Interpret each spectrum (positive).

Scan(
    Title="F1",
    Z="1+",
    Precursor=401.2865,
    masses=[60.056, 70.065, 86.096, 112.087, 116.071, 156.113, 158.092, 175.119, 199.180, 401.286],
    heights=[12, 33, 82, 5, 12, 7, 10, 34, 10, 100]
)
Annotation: [M+H]+ of C18H36N6O4: isoleucylleucylarginine, CCC(C)C(N)C(=O)NC(CC(C)C)C(=O)NC(CCCN=C(N)N)C(=O)O, or an isomer much like it. Likely class: Polypeptides. RT 168 s.
Structure candidates for C18H36N6O4 [M+H]+, most likely first: 0.30 leucylleucylarginine, CC(C)CC(N)C(=O)NC(CC(C)C)C(=O)NC(CCCN=C(N)N)C(=O)O; 0.04 isoleucylleucylarginine, CCC(C)C(N)C(=O)NC(CC(C)C)C(=O)NC(CCCN=C(N)N)C(=O)O; 0.03 leucylisoleucylarginine, CCC(C)C(NC(=O)C(N)CC(C)C)C(=O)NC(CCCN=C(N)N)C(=O)O; 0.63 not listed
Assigned peaks: 401.286 precursor; 199.180 C11H23N2O+; 175.119 C6H15N4O2+; 158.092 C6H12N3O2+; 156.113 C7H14N3O+; 116.071 C5H10NO2+; 112.087 C5H10N3+; 86.096 C5H12N+; 70.065 C4H8N+

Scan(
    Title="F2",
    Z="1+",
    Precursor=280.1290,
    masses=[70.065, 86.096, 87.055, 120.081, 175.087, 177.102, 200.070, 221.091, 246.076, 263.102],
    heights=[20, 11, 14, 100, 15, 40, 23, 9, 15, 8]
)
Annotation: Ion C13H18N3O4+, likely [M+H]+ of C13H17N3O4; structure open. Likely class: Carboxylic acids and derivatives. RT 168 s.
Structure candidates for C13H17N3O4 [M+H]+, most likely first: 0.12 asparaginyl-phenylalanine, NC(=O)CC(N)C(=O)NC(Cc1ccccc1)C(=O)O; 0.05 Gly-Phe-Gly, NCC(=O)NC(Cc1ccccc1)C(=O)NCC(=O)O; 0.83 not listed
Assigned peaks: 263.102 C13H15N2O4+ (loss of NH3); 221.091 C11H13N2O3+ (loss of C2H5NO); 200.070 C12H10NO2+ (loss of CH8N2O2); 177.102 C10H13N2O+ (loss of C3H5NO3); 175.087 C10H11N2O+ (loss of C3H7NO3); 120.081 C8H10N+ (loss of C5H8N2O4); 87.055 C3H7N2O+ (loss of C10H11NO3); 86.096 C5H12N+ (loss of C8H6N2O4); 70.065 C4H8N+

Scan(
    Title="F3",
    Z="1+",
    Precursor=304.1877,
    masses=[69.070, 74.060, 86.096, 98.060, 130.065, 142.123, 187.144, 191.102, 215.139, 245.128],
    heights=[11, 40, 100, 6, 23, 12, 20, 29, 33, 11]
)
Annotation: Ion C13H26N3O5+, likely [M+H]+ of C13H25N3O5; structure open. RT 169 s.
Structure candidates for C13H25N3O5 [M+H]+, most likely first: 0.47 Ile-Thr-Ala, CCC(C)C(N)C(=O)NC(C(=O)NC(C)C(=O)O)C(C)O; 0.53 not listed
Assigned peaks: 215.139 C10H19N2O3+ (loss of C3H7NO2); 191.102 C7H15N2O4+ (loss of C6H11NO); 187.144 C9H19N2O2+ (loss of C4H7NO3); 142.123 C8H16NO+ (loss of C5H10N2O4); 130.065 C9H8N+ (loss of C4H18N2O5); 98.060 C5H8NO+; 86.096 C5H12N+; 74.060 C3H8NO+; 69.070 C5H9+

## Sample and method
Source: Mus musculus
MS platform: Q Exactive
Sample: extract: 70% methanol; material: jejunum; genotype: wild type
Project: BAAT knockout mouse metabolome
Keywords: Mouse, bile acid, BAAT
